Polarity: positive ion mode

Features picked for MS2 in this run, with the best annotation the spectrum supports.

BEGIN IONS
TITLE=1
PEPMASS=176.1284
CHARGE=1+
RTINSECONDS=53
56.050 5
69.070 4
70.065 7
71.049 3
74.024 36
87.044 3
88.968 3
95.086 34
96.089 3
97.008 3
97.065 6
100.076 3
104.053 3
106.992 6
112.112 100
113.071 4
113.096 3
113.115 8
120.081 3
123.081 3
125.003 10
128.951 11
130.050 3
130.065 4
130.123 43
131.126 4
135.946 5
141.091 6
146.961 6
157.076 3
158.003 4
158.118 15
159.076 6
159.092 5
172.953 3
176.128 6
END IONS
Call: Likely formula C8H17NO3 ([M+H]+, ion C8H18NO3+). Likely class: Carboxylic acids and derivatives.
Assigned peaks: 56.050 C3H6N+; 69.070 C5H9+; 70.065 C4H8N+; 74.024 C2H4NO2+; 95.086 C7H11+ (loss of CH7NO3); 97.065 C6H9O+ (loss of C2H9NO2); 112.112 C7H14N+ (loss of CH2O2 + H2O); 130.123 C7H16NO+ (loss of CH2O2); 141.091 C8H13O2+ (loss of H2O + NH3); 158.118 C8H16NO2+ (loss of H2O); 176.128 C8H18NO3+ precursor
Structure candidates for C8H17NO3 [M+H]+, most likely first: 2-amino-3-hydroxyoctanoic acid, CCCCCC(O)C(N)C(=O)O (0.26); none of these (0.74)

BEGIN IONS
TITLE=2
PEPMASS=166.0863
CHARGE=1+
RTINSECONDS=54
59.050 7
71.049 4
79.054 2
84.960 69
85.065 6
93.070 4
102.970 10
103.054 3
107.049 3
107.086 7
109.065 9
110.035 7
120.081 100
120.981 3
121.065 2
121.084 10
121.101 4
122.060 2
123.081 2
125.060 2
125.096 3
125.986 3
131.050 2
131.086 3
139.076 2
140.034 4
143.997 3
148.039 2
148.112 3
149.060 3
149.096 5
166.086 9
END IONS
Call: Ion formula C9H12NO2+; adduct and structure open. Possibly formed in the source.
Assigned peaks: 59.050 C3H7O+; 85.065 C5H9O+ (loss of C4H3NO); 107.086 C8H11+ (loss of CHNO2); 109.065 C7H9O+ (loss of C2H3NO); 120.081 C8H10N+ (loss of CH2O2); 166.086 C9H12NO2+ precursor

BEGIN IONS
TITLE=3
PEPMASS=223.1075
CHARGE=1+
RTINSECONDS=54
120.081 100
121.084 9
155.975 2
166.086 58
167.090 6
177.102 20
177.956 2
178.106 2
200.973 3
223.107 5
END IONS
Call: [M+H]+, C11H14N2O3, NCC(=O)NC(Cc1ccccc1)C(=O)O, Glycyl-L-phenylalanine [level 2].
Assigned peaks: 120.081 C8H10N+ phenylalanine immonium; 166.086 C9H12NO2+ (*NC(Cc1ccccc1)C(=O)O); 177.102 C10H13N2O+ (loss of CH2O2); 223.107 C11H15N2O3+ precursor

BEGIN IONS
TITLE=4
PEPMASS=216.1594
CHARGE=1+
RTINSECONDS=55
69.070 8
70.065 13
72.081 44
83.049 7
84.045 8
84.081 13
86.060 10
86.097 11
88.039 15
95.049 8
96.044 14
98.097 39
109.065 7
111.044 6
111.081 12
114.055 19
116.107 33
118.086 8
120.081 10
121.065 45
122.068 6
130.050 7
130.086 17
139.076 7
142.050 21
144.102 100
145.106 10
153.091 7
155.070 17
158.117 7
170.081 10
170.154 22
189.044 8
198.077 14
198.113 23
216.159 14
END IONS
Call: Likely formula C11H21NO3 ([M+H]+, ion C11H22NO3+). Likely class: Carboxylic acids and derivatives.
Assigned peaks: 69.070 C5H9+; 70.065 C4H8N+; 72.081 C4H10N+; 83.049 C5H7O+; 84.045 C4H6NO+; 84.081 C5H10N+; 86.060 C4H8NO+; 86.097 C5H12N+; 88.039 C3H6NO2+; 95.049 C6H7O+; 96.044 C5H6NO+; 98.097 C6H12N+; 109.065 C7H9O+; 111.044 C6H7O2+; 111.081 C7H11O+; 114.055 C5H8NO2+; 116.107 C6H14NO+; 118.086 C5H12NO2+ (loss of C6H10O); 120.081 C8H10N+ (loss of C3H12O3); 121.065 C8H9O+ (loss of C3H13NO2); 130.050 C5H8NO3+ (loss of C6H14); 130.086 C6H12NO2+ (loss of C5H10O); 139.076 C8H11O2+ (loss of C3H11NO); 144.102 C7H14NO2+ (loss of C4H8O); 153.091 C9H13O2+ (loss of C2H9NO); 158.117 C8H16NO2+ (loss of C3H6O); 170.154 C10H20NO+ (loss of CH2O2); 216.159 C11H22NO3+ precursor

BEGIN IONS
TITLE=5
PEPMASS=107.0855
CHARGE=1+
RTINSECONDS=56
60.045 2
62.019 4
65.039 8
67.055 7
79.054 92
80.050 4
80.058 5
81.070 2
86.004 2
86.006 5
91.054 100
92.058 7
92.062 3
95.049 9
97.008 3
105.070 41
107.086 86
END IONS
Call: Ion formula C8H11+; adduct and structure open. Possibly formed in the source.
Assigned peaks: 65.039 C5H5+ (loss of C3H6); 67.055 C5H7+ (loss of C3H4); 79.054 C6H7+ (loss of C2H4); 91.054 C7H7+ (loss of CH4); 107.086 C8H11+ precursor

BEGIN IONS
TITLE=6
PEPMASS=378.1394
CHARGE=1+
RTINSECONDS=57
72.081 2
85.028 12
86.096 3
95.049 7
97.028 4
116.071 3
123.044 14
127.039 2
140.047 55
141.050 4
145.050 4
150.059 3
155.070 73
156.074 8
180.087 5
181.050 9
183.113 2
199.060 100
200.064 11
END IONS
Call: [M+NH4]+ of C15H20O10: Glucosyringic acid, COc1cc(C(=O)O)cc(OC)c1OC1OC(CO)C(O)C(O)C1O, or an isomer much like it. Likely class: Tannins.
Assigned peaks: 85.028 C4H5O2+; 95.049 C6H7O+; 97.028 C5H5O2+; 123.044 C7H7O2+; 140.047 C7H8O3+•; 155.070 C8H11O3+; 180.087 C6H14NO5+; 181.050 C9H9O4+; 199.060 C9H11O5+
Structure candidates for C15H20O10 [M+NH4]+, most likely first: Glucosyringic acid, COc1cc(C(=O)O)cc(OC)c1OC1OC(CO)C(O)C(O)C1O (0.40); Benzoic acid + 1O, 2MeO, O-Hex, COc1cc(C(=O)OC2OC(CO)C(O)C(O)C2O)cc(OC)c1O (0.12); none of these (0.48)

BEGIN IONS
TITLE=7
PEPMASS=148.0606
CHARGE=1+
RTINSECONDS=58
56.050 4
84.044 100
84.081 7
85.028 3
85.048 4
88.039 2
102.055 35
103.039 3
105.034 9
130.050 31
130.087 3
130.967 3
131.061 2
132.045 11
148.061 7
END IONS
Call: glutamic acid, C5H9NO4, [M+H]+, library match (level 2). SMILES NC(CCC(=O)O)C(=O)O.
Assigned peaks: 56.050 C3H6N+ (loss of C2H4O4); 84.044 C4H6NO+ (loss of CH2O2 + H2O); 85.028 C4H5O2+ (loss of CH5NO2); 102.055 C4H8NO2+ (loss of CH2O2); 130.050 C5H8NO3+ (loss of H2O); 148.061 C5H10NO4+ precursor

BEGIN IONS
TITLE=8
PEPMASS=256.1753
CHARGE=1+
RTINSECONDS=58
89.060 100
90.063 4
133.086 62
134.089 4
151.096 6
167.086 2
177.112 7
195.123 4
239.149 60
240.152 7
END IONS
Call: Best structure, with high confidence: pentaethylene glycol, OCCOCCOCCOCCOCCO (C10H22O6, [M+NH4]+). Likely class: Organooxygen compounds.
Assigned peaks: 89.060 C4H9O2+ (*CCOCCO); 133.086 C6H13O3+ (*CCOCCOCCO); 151.096 C6H15O4+ (*OCCOCCOCCO); 177.112 C8H17O4+ (*CCOCCOCCOCCO); 239.149 C10H23O6+ (loss of NH3)
Structure candidates for C10H22O6 [M+NH4]+, most likely first: pentaethylene glycol, OCCOCCOCCOCCOCCO (0.91); none of these (0.09)

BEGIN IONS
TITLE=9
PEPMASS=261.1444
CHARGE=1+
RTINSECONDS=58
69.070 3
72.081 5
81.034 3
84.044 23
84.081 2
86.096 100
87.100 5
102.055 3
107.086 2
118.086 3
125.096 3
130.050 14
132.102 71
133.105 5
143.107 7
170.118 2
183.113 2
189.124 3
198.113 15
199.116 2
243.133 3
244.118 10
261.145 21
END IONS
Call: [M+H]+, C11H20N2O5, CC(C)CC(NC(=O)CCC(N)C(=O)O)C(=O)O, gamma-Glutamylleucine [level 2] A positional isomer or stereoisomer could give the same spectrum. (Organic acids and derivatives > Carboxylic acids and derivatives).
Assigned peaks: 84.044 C4H6NO+; 86.096 C5H12N+; 102.055 C4H8NO2+; 130.050 C5H8NO3+; 132.102 C6H14NO2+; 170.118 C9H16NO2+ (loss of C2H5NO3); 198.113 C10H16NO3+ (loss of CH5NO2); 243.133 C11H19N2O4+ (loss of H2O); 244.118 C11H18NO5+ (loss of NH3); 261.145 C11H21N2O5+ precursor

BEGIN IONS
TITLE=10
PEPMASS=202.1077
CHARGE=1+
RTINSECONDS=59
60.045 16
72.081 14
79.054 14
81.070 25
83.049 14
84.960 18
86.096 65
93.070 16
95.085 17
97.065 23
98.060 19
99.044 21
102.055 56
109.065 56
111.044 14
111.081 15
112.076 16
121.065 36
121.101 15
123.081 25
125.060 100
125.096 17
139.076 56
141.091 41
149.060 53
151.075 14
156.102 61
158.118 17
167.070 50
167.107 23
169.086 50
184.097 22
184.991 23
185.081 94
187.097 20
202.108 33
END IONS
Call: Ion formula C9H16NO4+; adduct and structure open.
Assigned peaks: 79.054 C6H7+; 81.070 C6H9+; 83.049 C5H7O+; 93.070 C7H9+; 95.085 C7H11+; 97.065 C6H9O+; 99.044 C5H7O2+; 109.065 C7H9O+ (loss of C2H7NO3); 111.044 C6H7O2+ (loss of C3H9NO2); 111.081 C7H11O+ (loss of C2H5NO3); 121.065 C8H9O+ (loss of CH7NO3); 123.081 C8H11O+ (loss of CH5NO3); 125.060 C7H9O2+ (loss of C2H7NO2); 125.096 C8H13O+ (loss of CH3NO3); 139.076 C8H11O2+ (loss of CH5NO2); 141.091 C8H13O2+ (loss of CH3NO2); 149.060 C9H9O2+ (loss of 2 H2O + NH3); 156.102 C8H14NO2+ (loss of CH2O2); 158.118 C8H16NO2+ (loss of CO2); 167.070 C9H11O3+ (loss of H2O + NH3); 184.097 C9H14NO3+ (loss of H2O); 185.081 C9H13O4+ (loss of NH3); 202.108 C9H16NO4+ precursor

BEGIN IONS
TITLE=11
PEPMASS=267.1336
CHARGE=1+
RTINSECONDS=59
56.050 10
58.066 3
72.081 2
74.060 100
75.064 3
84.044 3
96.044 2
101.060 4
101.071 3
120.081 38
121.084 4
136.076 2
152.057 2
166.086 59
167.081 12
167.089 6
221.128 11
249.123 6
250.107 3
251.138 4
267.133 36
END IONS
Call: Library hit: H-Thr-Phe-OH; C13H18N2O4; [M+H]+; CC(O)C(N)C(=O)NC(Cc1ccccc1)C(=O)O. Compound class: Carboxylic acids and derivatives.
Assigned peaks: 56.050 C3H6N+; 58.066 C3H8N+; 72.081 C4H10N+; 74.060 C3H8NO+; 84.044 C4H6NO+; 101.071 C4H9N2O+; 120.081 C8H10N+ phenylalanine immonium; 136.076 C8H10NO+; 166.086 C9H12NO2+ (*NC(Cc1ccccc1)C(=O)O); 221.128 C12H17N2O2+ (loss of CH2O2); 249.123 C13H17N2O3+ (loss of H2O); 267.133 C13H19N2O4+ precursor

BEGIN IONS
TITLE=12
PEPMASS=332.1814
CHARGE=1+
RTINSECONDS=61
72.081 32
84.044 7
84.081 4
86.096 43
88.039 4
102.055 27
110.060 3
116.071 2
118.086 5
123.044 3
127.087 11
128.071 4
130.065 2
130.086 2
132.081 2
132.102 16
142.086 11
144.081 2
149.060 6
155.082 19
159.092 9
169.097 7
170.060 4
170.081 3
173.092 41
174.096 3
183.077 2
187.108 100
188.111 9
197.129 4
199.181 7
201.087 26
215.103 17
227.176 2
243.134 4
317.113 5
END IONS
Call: Likely formula C14H25N3O6 ([M+H]+, ion C14H26N3O6+).
Assigned peaks: 72.081 C4H10N+; 84.044 C4H6NO+; 84.081 C5H10N+; 86.096 C5H12N+; 88.039 C3H6NO2+; 102.055 C4H8NO2+; 118.086 C5H12NO2+; 127.087 C6H11N2O+; 132.102 C6H14NO2+; 142.086 C7H12NO2+; 149.060 C9H9O2+; 155.082 C7H11N2O2+; 159.092 C10H11N2+; 169.097 C8H13N2O2+; 173.092 C7H13N2O3+; 187.108 C8H15N2O3+; 197.129 C10H17N2O2+; 199.181 C11H23N2O+; 201.087 C8H13N2O4+; 215.103 C9H15N2O4+; 243.134 C11H19N2O4+ (loss of C3H7NO2)
Structure candidates for C14H25N3O6 [M+H]+, most likely first: Asp-Val-Val, CC(C)C(NC(=O)C(NC(=O)C(N)CC(=O)O)C(C)C)C(=O)O (0.15); none of these (0.85)
